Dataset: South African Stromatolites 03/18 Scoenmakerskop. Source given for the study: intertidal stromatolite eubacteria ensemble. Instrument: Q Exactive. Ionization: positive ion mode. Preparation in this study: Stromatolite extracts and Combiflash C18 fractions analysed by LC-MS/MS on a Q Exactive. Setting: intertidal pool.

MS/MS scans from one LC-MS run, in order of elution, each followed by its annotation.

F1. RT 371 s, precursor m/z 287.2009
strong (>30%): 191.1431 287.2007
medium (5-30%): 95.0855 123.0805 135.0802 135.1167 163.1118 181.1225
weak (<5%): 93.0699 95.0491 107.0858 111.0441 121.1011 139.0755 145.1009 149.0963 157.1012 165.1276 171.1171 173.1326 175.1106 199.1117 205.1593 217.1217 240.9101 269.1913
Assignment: Ion formula C19H27O2+; adduct and structure open.
Peak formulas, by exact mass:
m/z 93.0699 C7H9+
m/z 95.0491 C6H7O+
m/z 95.0855 C7H11+
m/z 107.0858 C8H11+
m/z 121.1011 C9H13+
m/z 123.0805 C8H11O+
m/z 135.0802 C9H11O+
m/z 135.1167 C10H15+
m/z 145.1009 C11H13+
m/z 149.0963 C10H13O+
m/z 157.1012 C12H13+
m/z 163.1118 C11H15O+
m/z 165.1276 C11H17O+
m/z 173.1326 C13H17+
m/z 181.1225 C11H17O2+
m/z 191.1431 C13H19O+
m/z 199.1117 C14H15O+
m/z 205.1593 C14H21O+
m/z 217.1217 C14H17O2+
m/z 287.2007 C19H27O2+ precursor

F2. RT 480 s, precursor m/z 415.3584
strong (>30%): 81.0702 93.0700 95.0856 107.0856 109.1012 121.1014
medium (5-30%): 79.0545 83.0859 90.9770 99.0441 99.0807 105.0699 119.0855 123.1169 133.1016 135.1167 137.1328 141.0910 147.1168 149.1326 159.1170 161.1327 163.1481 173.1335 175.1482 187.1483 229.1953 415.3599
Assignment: Ion formula C28H47O2+; adduct and structure open.
Peak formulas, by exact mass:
m/z 79.0545 C6H7+
m/z 81.0702 C6H9+
m/z 83.0859 C6H11+
m/z 93.0700 C7H9+
m/z 95.0856 C7H11+
m/z 99.0441 C5H7O2+
m/z 99.0807 C6H11O+
m/z 105.0699 C8H9+
m/z 107.0856 C8H11+
m/z 109.1012 C8H13+
m/z 119.0855 C9H11+
m/z 121.1014 C9H13+
m/z 123.1169 C9H15+
m/z 133.1016 C10H13+
m/z 135.1167 C10H15+
m/z 137.1328 C10H17+
m/z 141.0910 C8H13O2+
m/z 147.1168 C11H15+
m/z 149.1326 C11H17+
m/z 159.1170 C12H15+
m/z 161.1327 C12H17+
m/z 163.1481 C12H19+
m/z 173.1335 C13H17+
m/z 175.1482 C13H19+
m/z 187.1483 C14H19+
m/z 229.1953 C17H25+
m/z 415.3599 C28H47O2+ precursor

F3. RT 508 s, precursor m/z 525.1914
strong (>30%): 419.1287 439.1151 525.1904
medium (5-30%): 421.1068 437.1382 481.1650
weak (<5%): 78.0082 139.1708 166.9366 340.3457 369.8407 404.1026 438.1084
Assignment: Unknown.
